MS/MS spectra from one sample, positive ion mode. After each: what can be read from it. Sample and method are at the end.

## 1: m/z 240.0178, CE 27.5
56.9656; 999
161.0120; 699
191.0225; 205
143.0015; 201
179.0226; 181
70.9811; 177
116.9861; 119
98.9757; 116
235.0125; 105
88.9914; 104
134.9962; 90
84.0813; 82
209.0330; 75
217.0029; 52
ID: Unassigned.

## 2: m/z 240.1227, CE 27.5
181.0858; 999 = C10H13O3+ (loss of C2H5NO)
223.0964; 248 = C12H15O4+ (loss of NH3)
121.0649; 241 = C8H9O+
166.0625; 214 = C9H10O3+•
198.1125; 110 = C10H16NO3+ (loss of C2H2O)
91.0547; 84 = C7H7+
151.0388; 56 = C8H7O3+ (loss of C4H11NO)
125.0597; 49 = C7H9O2+
149.0598; 47 = C9H9O2+ (loss of C3H9NO2)
119.0494; 41 = C8H7O+
ID: Composition C12H18NO4+; not identified further.

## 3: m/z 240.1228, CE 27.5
181.0857; 999 = C10H13O3+ (loss of C2H5NO)
223.0963; 242 = C12H15O4+ (loss of NH3)
121.0649; 229 = C8H9O+
166.0624; 204 = C9H10O3+•
198.1122; 113 = C10H16NO3+ (loss of C2H2O)
91.0547; 83 = C7H7+
240.1227; 49 = C12H18NO4+ precursor
125.0598; 47 = C7H9O2+
149.0597; 47 = C9H9O2+ (loss of C3H9NO2)
151.0388; 46 = C8H7O3+ (loss of C4H11NO)
ID: Composition C12H18NO4+; not identified further.

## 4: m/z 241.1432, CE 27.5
121.0650; 999 = C8H9O+
93.0704; 802 = C7H9+
98.9758; 425
230.0803; 322
116.9861; 309
69.0343; 307 = C4H5O+
91.0548; 289 = C7H7+
139.0753; 252 = C8H11O2+
99.0444; 240 = C5H7O2+
205.1221; 226 = C13H17O2+ (loss of 2 H2O)
149.0962; 224 = C10H13O+ (loss of C3H8O3)
95.0496; 223 = C6H7O+
177.0069; 212
83.0498; 207 = C5H7O+
ID: Ion C13H21O4+, likely [M+H]+ of C13H20O4; structure open.

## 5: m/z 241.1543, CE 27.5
241.1544; 999 = C12H21N2O3+ precursor
58.0659; 205 = C3H8N+
84.0813; 111 = C5H10N+
196.0965; 52 = C10H14NO3+ (loss of C2H7N)
128.1072; 38 = C7H14NO+
70.0659; 33 = C4H8N+
144.1017; 17 = C7H14NO2+ (loss of C5H7NO)
98.0968; 15 = C6H12N+
161.0553; 11
168.1016; 10 = C9H14NO2+ (loss of C3H7NO)
ID: Composition C12H21N2O3+; not identified further. Likely class: Carboxylic acids and derivatives.
Chance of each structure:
0.30 N,N-dimethyl-prolyl-proline, C[N+]1(C)CCCC1C(=O)N1CCCC1C(=O)O as [M]+
0.03 CN(C)CCC=CC(=O)N1CCCC1C(=O)O as [M+H]+ (in silico)
0.67 other

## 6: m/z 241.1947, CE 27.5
241.1950; 999 = C18H25+ precursor
131.0856; 418 = C10H11+
159.1168; 417 = C12H15+ (loss of C6H10)
117.0701; 385 = C9H9+
173.1325; 385 = C13H17+ (loss of C5H8)
199.1482; 375 = C15H19+ (loss of C3H6)
185.1325; 313 = C14H17+ (loss of C4H8)
143.0854; 303 = C11H11+ (loss of C7H14)
171.1167; 266 = C13H15+ (loss of C5H10)
157.1012; 220 = C12H13+ (loss of C6H12)
129.0700; 211 = C10H9+
145.1012; 183 = C11H13+ (loss of C7H12)
91.0546; 114 = C7H7+
69.0707; 101 = C5H9+
ID: Composition C18H25+; not identified further.

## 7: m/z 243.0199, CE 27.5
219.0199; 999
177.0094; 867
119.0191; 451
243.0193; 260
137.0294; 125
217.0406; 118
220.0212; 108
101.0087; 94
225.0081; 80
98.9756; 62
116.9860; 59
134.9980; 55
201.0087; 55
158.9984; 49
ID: No confident match or formula.

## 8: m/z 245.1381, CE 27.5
169.0859; 999 = C9H13O3+ (loss of C3H8O2)
107.0859; 454 = C8H11+
163.1114; 316 = C11H15O+ (loss of CH6O4)
95.0862; 257 = C7H11+
105.0701; 257 = C8H9+
81.0706; 228 = C6H9+
93.0702; 220 = C7H9+
181.1223; 220 = C11H17O2+ (loss of CH2O2 + H2O)
55.0187; 209 = C3H3O+
69.0708; 209 = C5H9+
167.1067; 182 = C10H15O2+ (loss of C2H6O3)
121.1013; 165 = C9H13+
227.1276; 158 = C12H19O4+ (loss of H2O)
97.0651; 155 = C6H9O+
ID: Ion C12H21O5+, likely [M+H]+ of C12H20O5; structure open.

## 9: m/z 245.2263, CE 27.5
245.2265; 999 = C18H29+ precursor
95.0860; 285 = C7H11+
81.0705; 257 = C6H9+
189.1637; 230 = C14H21+ (loss of C4H8)
107.0858; 223 = C8H11+
175.1482; 222 = C13H19+ (loss of C5H10)
121.1013; 209 = C9H13+
163.1480; 206 = C12H19+ (loss of C6H10)
119.0859; 191 = C9H11+
109.1016; 188 = C8H13+
133.1010; 174 = C10H13+
147.1165; 161 = C11H15+ (loss of C7H14)
149.1324; 158 = C11H17+ (loss of C7H12)
161.1324; 154 = C12H17+ (loss of C6H12)
ID: Composition C18H29+; not identified further.

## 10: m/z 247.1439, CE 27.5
188.0704; 999 = C11H10NO2+ (loss of C3H9N)
146.0600; 851 = C9H8NO+
60.0816; 655 = C3H10N+ protonated trimethylamine
118.0653; 353 = C8H8N+ (*c1c[nH]c2ccccc12)
144.0807; 182 = C10H10N+
170.0599; 68 = C11H8NO+ (loss of C3H11NO)
247.1447; 60 = C14H19N2O2+ precursor
143.0734; 41
ID: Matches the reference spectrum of Hypaphorine. Formula C14H18N2O2, ion [M+H]+, structure [N+](C)(C)(C)C(Cc1c[nH]c2ccccc12)C(=O)[O-]. Class: Carboxylic acids and derivatives.

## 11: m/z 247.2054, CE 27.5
81.0705; 999 = C6H9+
247.2055; 434 = C17H27O+ precursor
67.0550; 400 = C5H7+
79.0548; 358 = C6H7+
109.0651; 333 = C7H9O+
93.0704; 239 = C7H9+
107.0858; 197 = C8H11+
95.0860; 187 = C7H11+
121.1012; 156 = C9H13+
91.0547; 139 = C7H7+
119.0857; 126 = C9H11+
55.0551; 120 = C4H7+
105.0702; 112 = C8H9+
229.1947; 112 = C17H25+ (loss of H2O)
ID: Composition C17H27O+; not identified further.

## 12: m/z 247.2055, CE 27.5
81.0705; 999 = C6H9+
67.0550; 417 = C5H7+
247.2055; 366 = C17H27O+ precursor
109.0650; 312 = C7H9O+
79.0548; 310 = C6H7+
93.0703; 210 = C7H9+
95.0860; 191 = C7H11+
107.0858; 150 = C8H11+
121.1012; 136 = C9H13+
91.0549; 128 = C7H7+
105.0701; 111 = C8H9+
131.0857; 101 = C10H11+
55.0551; 95 = C4H7+
69.0707; 90 = C5H9+
ID: Composition C17H27O+; not identified further.

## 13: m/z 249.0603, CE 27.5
85.0290; 999 = C4H5O2+
69.0342; 975 = C4H5O+
127.0390; 827 = C6H7O3+
97.0288; 588 = C5H5O2+
81.0342; 544 = C5H5O+
87.0082; 508 = C3H3O3+
145.0646; 426
159.0802; 422
117.0703; 416
93.0704; 412 = C7H9+
81.0705; 379 = C6H9+
91.0548; 374 = C7H7+
95.0497; 370 = C6H7O+
109.0285; 349 = C6H5O2+
ID: Composition C9H13O8+; not identified further.
Chance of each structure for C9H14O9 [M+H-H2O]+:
0.27 O=C(O)CC(=O)OCC1OC(O)C(O)C(O)C1O
0.73 other

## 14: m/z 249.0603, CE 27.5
85.0290; 999 = C4H5O2+
69.0342; 975 = C4H5O+
127.0390; 827 = C6H7O3+
97.0288; 588 = C5H5O2+
81.0342; 544 = C5H5O+
87.0082; 508 = C3H3O3+
145.0646; 426
159.0802; 422
117.0703; 416
93.0704; 412 = C7H9+
81.0705; 379 = C6H9+
91.0548; 374 = C7H7+
95.0497; 370 = C6H7O+
109.0285; 349 = C6H5O2+
ID: Composition C9H13O8+; not identified further.
Chance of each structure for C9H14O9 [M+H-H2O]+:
0.27 O=C(O)CC(=O)OCC1OC(O)C(O)C(O)C1O
0.73 other

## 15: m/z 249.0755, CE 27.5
105.0338; 999 = C7H5O+
69.0342; 240 = C4H5O+
127.0390; 112 = C6H7O3+
81.0341; 82 = C5H5O+
249.0755; 78 = C13H13O5+ precursor
95.0496; 63 = C6H7O+
97.0287; 43 = C5H5O2+
ID: Composition C13H13O5+; not identified further.
Chance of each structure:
0.17 O=C(OC1C2OCC(O2)C2OC21)c1ccccc1 as [M+H]+
0.14 O=C(OC1COC2C(=O)COC12)c1ccccc1 as [M+H]+
0.05 O=C(OC1C(O)C2COC(O2)C1O)c1ccccc1 as [M+H-H2O]+
0.03 O=C(OC1C2COC(O2)C2OC12)c1ccccc1 as [M+H]+ (in silico)
0.61 other

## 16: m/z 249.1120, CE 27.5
249.1120; 999 = C14H17O4+ precursor
159.0804; 294 = C11H11O+ (loss of C3H6O3)
129.0700; 216 = C10H9+
131.0856; 194 = C10H11+
187.0752; 171 = C12H11O2+ (loss of C2H6O2)
204.0780; 135 = C12H12O3+•
144.0570; 110 = C10H8O+•
141.0699; 106 = C11H9+
128.0622; 101 = C10H8+•
189.0909; 101 = C12H13O2+ (loss of C2H4O2)
91.0547; 99 = C7H7+
157.0647; 95 = C11H9O+ (loss of C3H8O3)
170.0726; 78 = C12H10O+•
161.0959; 77 = C11H13O+ (loss of C3H4O3)
ID: Composition C14H17O4+; not identified further.

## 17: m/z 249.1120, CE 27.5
249.1120; 999 = C14H17O4+ precursor
159.0805; 301 = C11H11O+ (loss of C3H6O3)
129.0700; 241 = C10H9+
131.0855; 210 = C10H11+
187.0752; 176 = C12H11O2+ (loss of C2H6O2)
204.0781; 130 = C12H12O3+•
157.0648; 115 = C11H9O+ (loss of C3H8O3)
141.0698; 111 = C11H9+
128.0621; 106 = C10H8+•
144.0569; 105 = C10H8O+•
170.0725; 98 = C12H10O+•
189.0906; 92 = C12H13O2+ (loss of C2H4O2)
161.0962; 89 = C11H13O+ (loss of C3H4O3)
91.0547; 86 = C7H7+
ID: Composition C14H17O4+; not identified further.

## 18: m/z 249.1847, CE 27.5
137.0597; 999 = C8H9O2+
81.0705; 646 = C6H9+
67.0550; 303 = C5H7+
249.1849; 267 = C16H25O2+ precursor
95.0860; 249 = C7H11+
79.0549; 240 = C6H7+
93.0704; 226 = C7H9+
107.0859; 224 = C8H11+
119.0858; 222 = C9H11+
231.1749; 209 = C16H23O+ (loss of H2O)
203.1792; 205 = C15H23+ (loss of CH2O2)
105.0703; 188 = C8H9+
121.1014; 188 = C9H13+
161.0958; 186 = C11H13O+ (loss of C5H12O)
ID: Composition C16H25O2+; not identified further.

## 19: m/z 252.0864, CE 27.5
105.0338; 999 = C7H5O+
102.0552; 62 = C4H8NO2+
206.0810; 58 = C11H12NO3+ (loss of CH2O2)
95.0496; 57 = C6H7O+
ID: Level 2: 2-(phenylcarbonylamino)pentanedioic acid | C12H13NO5 | [M+H]+ | O=C(O)CCC(N=C(O)c1ccccc1)C(=O)O. Class: Organic acids and derivatives > Carboxylic acids and derivatives.

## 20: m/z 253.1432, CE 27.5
121.0649; 999 = C8H9O+
217.1222; 808 = C14H17O2+ (loss of 2 H2O)
81.0705; 452 = C6H9+
93.0703; 390 = C7H9+
199.1116; 347 = C14H15O+ (loss of 3 H2O)
235.1330; 318 = C14H19O3+ (loss of H2O)
109.0651; 306 = C7H9O+
189.1271; 250 = C13H17O+ (loss of CH2O2 + H2O)
147.1166; 235 = C11H15+
79.0548; 210 = C6H7+
139.0752; 210 = C8H11O2+
105.0703; 204 = C8H9+
175.1116; 169 = C12H15O+ (loss of C2H6O3)
193.1224; 169 = C12H17O2+ (loss of C2H4O2)
ID: Composition C14H21O4+; not identified further.

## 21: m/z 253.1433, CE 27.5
121.0650; 999 = C8H9O+
217.1223; 819 = C14H17O2+ (loss of 2 H2O)
81.0705; 541 = C6H9+
93.0704; 424 = C7H9+
109.0652; 330 = C7H9O+
98.9847; 314
235.1326; 299 = C14H19O3+ (loss of H2O)
199.1118; 293 = C14H15O+ (loss of 3 H2O)
105.0703; 292 = C8H9+
79.0549; 247 = C6H7+
147.1168; 244 = C11H15+
189.1273; 211 = C13H17O+ (loss of CH2O2 + H2O)
107.0859; 208 = C8H11+
139.0754; 199 = C8H11O2+
ID: Composition C14H21O4+; not identified further.

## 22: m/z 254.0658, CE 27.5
121.0285; 999 = C7H5O2+
98.9846; 69
ID: Composition C11H12NO6+; not identified further. Likely class: Carboxylic acids and derivatives.

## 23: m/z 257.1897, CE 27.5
257.1898; 999 = C18H25O+ precursor
131.0855; 323 = C10H11+
145.1011; 277 = C11H13+
91.0547; 190 = C7H7+
105.0702; 180 = C8H9+
173.0963; 177 = C12H13O+ (loss of C6H12)
67.0549; 162 = C5H7+
81.0704; 139 = C6H9+
117.0699; 138 = C9H9+
161.0959; 130 = C11H13O+ (loss of C7H12)
145.0646; 126 = C10H9O+
159.1165; 126 = C12H15+ (loss of C6H10O)
119.0858; 124 = C9H11+
147.0804; 122 = C10H11O+
ID: Composition C18H25O+; not identified further.

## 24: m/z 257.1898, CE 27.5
257.1900; 999 = C18H25O+ precursor
121.1014; 640 = C9H13+
199.1481; 292 = C15H19+ (loss of C3H6O)
105.0703; 238 = C8H9+
159.1168; 218 = C12H15+ (loss of C6H10O)
157.1011; 213 = C12H13+
119.0858; 196 = C9H11+
173.1324; 192 = C13H17+ (loss of C5H8O)
145.1012; 189 = C11H13+
143.0853; 150 = C11H11+
93.0704; 146 = C7H9+
107.0860; 140 = C8H11+
131.0856; 132 = C10H11+
239.1794; 132 = C18H23+ (loss of H2O)
ID: Composition C18H25O+; not identified further. Likely class: Prenol lipids.

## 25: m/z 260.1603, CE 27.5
86.0970; 999 = C5H12N+
84.0450; 561 = C4H6NO+
242.1496; 320 = C11H20N3O3+ (loss of H2O)
84.0814; 316 = C5H10N+
83.0609; 306 = C4H7N2+
72.0815; 250 = C4H10N+
56.9656; 233
157.1337; 220 = C8H17N2O+
144.0654; 165 = C6H10NO3+
161.0919; 162 = C6H13N2O3+ (loss of C5H9NO)
197.1283; 156 = C10H17N2O2+ (loss of CH5NO2)
132.1018; 145 = C6H14NO2+
243.1338; 143 = C11H19N2O4+ (loss of NH3)
107.0495; 137 = C7H7O+
ID: Ion C11H22N3O4+, likely [M+H]+ of C11H21N3O4; structure open. Likely class: Carboxylic acids and derivatives.
Chance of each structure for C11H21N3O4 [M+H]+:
0.32 Gln-Ile, CCC(C)C(NC(=O)C(N)CCC(N)=O)C(=O)O
0.04 Gln-Leu, CC(C)CC(NC(=O)C(N)CCC(N)=O)C(=O)O
0.64 other

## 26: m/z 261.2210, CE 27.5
261.2211; 999 = C18H29O+ precursor
93.0703; 719 = C7H9+
79.0548; 533 = C6H7+
81.0705; 498 = C6H9+
107.0858; 483 = C8H11+
121.1013; 430 = C9H13+
67.0549; 410 = C5H7+
95.0859; 373 = C7H11+
135.1168; 354 = C10H15+
243.2106; 352 = C18H27+ (loss of H2O)
149.1324; 286 = C11H17+
91.0547; 258 = C7H7+
163.1481; 205 = C12H19+ (loss of C6H10O)
105.0702; 194 = C8H9+
ID: Composition C18H29O+; not identified further.

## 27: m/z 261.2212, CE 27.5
93.0704; 999 = C7H9+
261.2210; 997 = C18H29O+ precursor
79.0549; 721 = C6H7+
81.0705; 641 = C6H9+
107.0859; 604 = C8H11+
67.0550; 587 = C5H7+
121.1014; 498 = C9H13+
95.0860; 448 = C7H11+
91.0547; 406 = C7H7+
135.1168; 389 = C10H15+
243.2109; 385 = C18H27+ (loss of H2O)
149.1325; 344 = C11H17+
105.0702; 290 = C8H9+
163.1481; 246 = C12H19+ (loss of C6H10O)
ID: Composition C18H29O+; not identified further.

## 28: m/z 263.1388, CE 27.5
263.1389; 999 = C14H19N2O3+ precursor
204.0654; 813 = C11H10NO3+ (loss of C3H9N)
60.0816; 743 = C3H10N+
130.0652; 710 = C9H8N+
132.0444; 691 = C8H6NO+
158.0600; 528 = C10H8NO+
176.0706; 464 = C10H10NO2+ (loss of C4H9NO)
161.0294; 235
148.0754; 220 = C9H10NO+
119.0191; 109
186.0547; 96 = C11H8NO2+ (loss of C3H11NO)
173.0294; 77
245.0811; 75
85.0290; 66 = C4H5O2+
ID: Composition C14H19N2O3+; not identified further.
Chance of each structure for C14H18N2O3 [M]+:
0.30 C[N+](C)(C)C(Cc1c[nH]c2ccc(O)cc12)C(=O)[O-]
0.70 other

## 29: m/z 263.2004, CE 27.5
93.0703; 999 = C7H9+
79.0548; 736 = C6H7+
121.1013; 696 = C9H13+
107.0859; 688 = C8H11+
263.2007; 609 = C17H27O2+ precursor
135.1170; 419 = C10H15+
67.0550; 297 = C5H7+
95.0860; 292 = C7H11+
91.0546; 286 = C7H7+
81.0705; 282 = C6H9+
55.0551; 218 = C4H7+
105.0703; 169 = C8H9+
119.0856; 133 = C9H11+
149.1324; 131 = C11H17+
ID: Composition C17H27O2+; not identified further.

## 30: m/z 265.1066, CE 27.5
173.0597; 999 = C11H9O2+ (loss of C3H8O3)
145.0647; 878 = C10H9O+
205.0856; 780 = C12H13O3+ (loss of C2H4O2)
217.0856; 583 = C13H13O3+ (loss of CH4O2)
117.0701; 477 = C9H9+
190.0622; 456 = C11H10O3+•
93.0703; 281 = C7H9+
115.0546; 267 = C9H7+
91.0547; 258 = C7H7+
105.0703; 246 = C8H9+
81.0706; 231 = C6H9+
156.0568; 188 = C11H8O+•
79.0549; 176 = C6H7+
131.0856; 176 = C10H11+
ID: Formula only (level 4): ion C14H17O5+; adduct uncertain.

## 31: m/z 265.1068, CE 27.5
173.0598; 999 = C11H9O2+ (loss of C3H8O3)
145.0647; 805 = C10H9O+
205.0858; 764 = C12H13O3+ (loss of C2H4O2)
217.0859; 502 = C13H13O3+ (loss of CH4O2)
117.0701; 429 = C9H9+
190.0624; 382 = C11H10O3+•
115.0544; 278 = C9H7+
156.0571; 187 = C11H8O+•
203.0701; 184 = C12H11O3+ (loss of C2H6O2)
91.0546; 129 = C7H7+
155.0602; 120
187.0760; 98 = C12H11O2+ (loss of C2H6O3)
129.0701; 86 = C10H9+
159.0803; 81 = C11H11O+
ID: Composition C14H17O5+; not identified further.

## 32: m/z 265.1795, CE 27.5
71.0499; 999 = C4H7O+
99.0445; 539 = C5H7O2+
265.1795; 337 = C16H25O3+ precursor
205.1587; 175 = C14H21O+ (loss of C2H4O2)
107.0859; 139 = C8H11+
247.1689; 117 = C16H23O2+ (loss of H2O)
93.0704; 100 = C7H9+
81.0705; 71 = C6H9+
145.1010; 70 = C11H13+
91.0547; 58 = C7H7+
122.0716; 57
95.0859; 56 = C7H11+
135.0803; 52 = C9H11O+
121.1015; 50 = C9H13+
ID: Composition C16H25O3+; not identified further.

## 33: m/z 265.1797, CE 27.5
247.1691; 999 = C16H23O2+ (loss of H2O)
145.1010; 496 = C11H13+
159.1169; 336 = C12H15+
201.1636; 230 = C15H21+ (loss of CH2O2 + H2O)
191.1063; 132 = C12H15O2+ (loss of C4H10O)
131.0856; 127 = C10H11+
105.0703; 118 = C8H9+
119.0857; 116 = C9H11+
93.0703; 111 = C7H9+
117.0702; 111 = C9H9+
81.0705; 90 = C6H9+
107.0862; 87 = C8H11+
163.1118; 84 = C11H15O+
95.0859; 73 = C7H11+
ID: Ion C16H25O3+, likely [M+H]+ of C16H24O3; structure open.

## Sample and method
Organism listed for the study: Opuntia dillenii
Instrument: Q Exactive
Title: Reference metabolome of Opuntia dillenii, several tissues, redundant spectra removed
